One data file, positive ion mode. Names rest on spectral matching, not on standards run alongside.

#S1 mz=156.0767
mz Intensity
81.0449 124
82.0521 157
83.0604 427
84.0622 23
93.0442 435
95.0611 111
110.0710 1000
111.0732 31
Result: [M+H]+, C6H9N3O2, NC(Cc1cnc[nH]1)C(=O)O, histidine [level 2]. Eluted at 0.4 min.

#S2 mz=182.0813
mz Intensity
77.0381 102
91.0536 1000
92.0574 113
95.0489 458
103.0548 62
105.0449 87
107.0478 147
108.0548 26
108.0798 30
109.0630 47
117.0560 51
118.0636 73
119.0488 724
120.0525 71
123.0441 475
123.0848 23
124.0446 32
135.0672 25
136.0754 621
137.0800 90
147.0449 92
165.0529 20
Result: Level 2: Tyrosine | C9H11NO3 | [M+H]+ | NC(Cc1ccc(O)cc1)C(=O)O. Eluted at 0.5 min.

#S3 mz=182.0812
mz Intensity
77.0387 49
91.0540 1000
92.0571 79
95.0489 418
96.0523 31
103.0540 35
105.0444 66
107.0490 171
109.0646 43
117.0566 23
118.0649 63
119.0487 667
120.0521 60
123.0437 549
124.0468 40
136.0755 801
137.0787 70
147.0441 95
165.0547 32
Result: [M+H]+ of Tyrosine (C9H11NO3); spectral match. NC(Cc1ccc(O)cc1)C(=O)O Isomers are not excluded. Eluted at 0.6 min.

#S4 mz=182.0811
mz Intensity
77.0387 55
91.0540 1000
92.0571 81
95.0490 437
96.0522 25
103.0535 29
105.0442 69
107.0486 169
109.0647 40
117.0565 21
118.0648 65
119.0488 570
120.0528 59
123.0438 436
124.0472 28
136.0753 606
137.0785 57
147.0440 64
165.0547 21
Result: C9H11NO3, seen as [M+H]+. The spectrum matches Tyrosine, NC(Cc1ccc(O)cc1)C(=O)O (MSI level 2). Eluted at 0.6 min.

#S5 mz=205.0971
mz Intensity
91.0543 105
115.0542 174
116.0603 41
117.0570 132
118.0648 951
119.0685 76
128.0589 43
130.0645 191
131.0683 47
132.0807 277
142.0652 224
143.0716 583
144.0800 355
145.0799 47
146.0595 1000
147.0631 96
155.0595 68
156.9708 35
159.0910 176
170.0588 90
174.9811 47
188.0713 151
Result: [M+H]+ of Tryptophan (C11H12N2O2); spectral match. c12ccccc1[nH]cc2CC(N)C(=O)O. Eluted at 1.6 min.

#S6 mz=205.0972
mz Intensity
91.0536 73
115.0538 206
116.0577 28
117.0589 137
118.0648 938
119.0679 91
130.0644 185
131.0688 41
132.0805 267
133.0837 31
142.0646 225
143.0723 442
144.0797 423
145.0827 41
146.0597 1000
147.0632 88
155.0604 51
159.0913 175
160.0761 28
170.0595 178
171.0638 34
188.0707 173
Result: Level 2: Tryptophan | C11H12N2O2 | [M+H]+ | NC(Cc1c[nH]c2ccccc12)C(=O)O. Eluted at 1.7 min.

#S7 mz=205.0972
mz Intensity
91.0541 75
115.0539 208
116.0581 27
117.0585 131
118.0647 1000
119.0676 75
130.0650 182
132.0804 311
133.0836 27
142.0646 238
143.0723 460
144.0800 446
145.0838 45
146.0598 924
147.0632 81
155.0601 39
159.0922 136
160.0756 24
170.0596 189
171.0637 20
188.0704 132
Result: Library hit: Tryptophan; C11H12N2O2; [M+H]+; NC(Cc1c[nH]c2ccccc12)C(=O)O. Eluted at 1.7 min.

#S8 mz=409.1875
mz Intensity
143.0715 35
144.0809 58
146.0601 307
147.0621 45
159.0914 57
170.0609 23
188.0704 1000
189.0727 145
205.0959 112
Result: The ion is C22H25N4O4+. Class: Indoles and derivatives. Eluted at 1.7 min.
Ranked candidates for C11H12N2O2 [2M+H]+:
0.30 Tryptophan, NC(Cc1c[nH]c2ccccc12)C(=O)O
0.70 not listed

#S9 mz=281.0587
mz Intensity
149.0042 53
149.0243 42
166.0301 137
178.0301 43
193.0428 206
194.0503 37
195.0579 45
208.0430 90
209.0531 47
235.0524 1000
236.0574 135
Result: Likely formula C12H12N2O4S ([M+H]+, ion C12H13N2O4S+). Eluted at 2.9 min.

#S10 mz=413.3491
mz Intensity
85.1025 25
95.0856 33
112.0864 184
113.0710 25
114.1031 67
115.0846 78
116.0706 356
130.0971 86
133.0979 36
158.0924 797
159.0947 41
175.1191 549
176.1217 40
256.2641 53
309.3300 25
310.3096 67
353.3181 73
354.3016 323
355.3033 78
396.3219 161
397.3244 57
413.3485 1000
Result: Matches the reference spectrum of C16:0 N-Acyl Arginine. Formula C22H44N4O3, ion [M+H]+, structure CCCCCCCCCCCCCCCC(=O)NC(CCCN=C(N)N)C(=O)O. Chain, branch and double-bond positions are not determined. Eluted at 6.5 min.

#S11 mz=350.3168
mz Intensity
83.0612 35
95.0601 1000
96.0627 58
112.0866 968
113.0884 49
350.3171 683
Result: The ion is C21H40N3O+. Eluted at 6.6 min.

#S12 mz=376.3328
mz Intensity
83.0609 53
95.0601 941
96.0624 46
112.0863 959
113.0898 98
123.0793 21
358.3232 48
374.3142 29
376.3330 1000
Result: Likely formula C23H41N3O ([M+H]+, ion C23H42N3O+). Class: Fatty Acyls. Eluted at 6.7 min.

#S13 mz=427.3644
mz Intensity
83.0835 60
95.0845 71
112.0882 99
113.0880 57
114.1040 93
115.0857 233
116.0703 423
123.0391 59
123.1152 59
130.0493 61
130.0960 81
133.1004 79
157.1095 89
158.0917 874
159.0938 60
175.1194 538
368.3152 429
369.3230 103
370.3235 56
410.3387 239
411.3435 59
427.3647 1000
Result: Likely formula C23H46N4O3 ([M+H]+, ion C23H47N4O3+). Eluted at 6.8 min.
Ranked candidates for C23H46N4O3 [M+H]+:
0.12 CCCCCCCCCCCCCCCCC(=O)NC(CCCNC(=N)N)C(=O)O (in silico)
0.88 not listed

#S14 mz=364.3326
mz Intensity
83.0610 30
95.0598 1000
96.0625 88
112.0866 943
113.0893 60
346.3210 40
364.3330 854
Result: Likely formula C22H41N3O ([M+H]+, ion C22H42N3O+). Class: Fatty Acyls. Eluted at 6.9 min.

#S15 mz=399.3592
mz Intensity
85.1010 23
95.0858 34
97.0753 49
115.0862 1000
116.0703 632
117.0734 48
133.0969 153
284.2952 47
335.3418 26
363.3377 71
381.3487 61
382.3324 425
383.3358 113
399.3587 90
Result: Likely formula C23H46N2O3 ([M+H]+, ion C23H47N2O3+). Class: Carboxylic acids and derivatives. Eluted at 6.9 min.
Ranked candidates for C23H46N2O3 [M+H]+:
0.30 5-amino-2-(octadecanoylamino)pentanoic acid, CCCCCCCCCCCCCCCCCC(=O)NC(CCCN)C(=O)O
0.70 not listed

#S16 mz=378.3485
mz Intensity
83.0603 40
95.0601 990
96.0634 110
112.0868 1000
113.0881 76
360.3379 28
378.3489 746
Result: The ion is C23H44N3O+. Eluted at 7.0 min.

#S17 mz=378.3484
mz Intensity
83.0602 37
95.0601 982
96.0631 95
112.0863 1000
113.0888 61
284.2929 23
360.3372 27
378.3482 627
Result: The ion is C23H44N3O+. Eluted at 7.1 min.

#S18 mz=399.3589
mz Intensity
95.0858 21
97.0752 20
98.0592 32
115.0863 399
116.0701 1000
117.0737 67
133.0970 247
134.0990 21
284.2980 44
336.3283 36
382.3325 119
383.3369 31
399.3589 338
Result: Likely formula C23H46N2O3 ([M+H]+, ion C23H47N2O3+). Eluted at 7.2 min.
Ranked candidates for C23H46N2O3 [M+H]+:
0.30 5-amino-2-(octadecanoylamino)pentanoic acid, CCCCCCCCCCCCCCCCCC(=O)NC(CCCN)C(=O)O
0.70 not listed

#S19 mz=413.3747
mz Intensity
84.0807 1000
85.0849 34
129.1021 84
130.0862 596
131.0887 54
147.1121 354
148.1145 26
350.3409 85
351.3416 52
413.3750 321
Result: Neutral formula C24H48N2O3 ([M+H]+); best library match Lys-C18:0, SMILES CCCCCCCCCCCCCCCCCC(=O)NC(CCCCN)C(=O)O. Branching and double-bond position are not determined by this spectrum. Eluted at 7.3 min.

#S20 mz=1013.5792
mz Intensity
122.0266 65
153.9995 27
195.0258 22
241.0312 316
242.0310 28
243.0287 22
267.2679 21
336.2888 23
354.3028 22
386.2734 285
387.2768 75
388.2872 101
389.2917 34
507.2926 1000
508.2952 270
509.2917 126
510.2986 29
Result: No annotation. Eluted at 7.4 min.

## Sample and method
MS platform: maXis
Run details: method: LC-MS/MS positive mode, maXis Q-ToF; run type: standard; material: synthetic N-acyl amide mixture from C18:0 fatty acid
Study: Synthetic mixtures of acyl amides
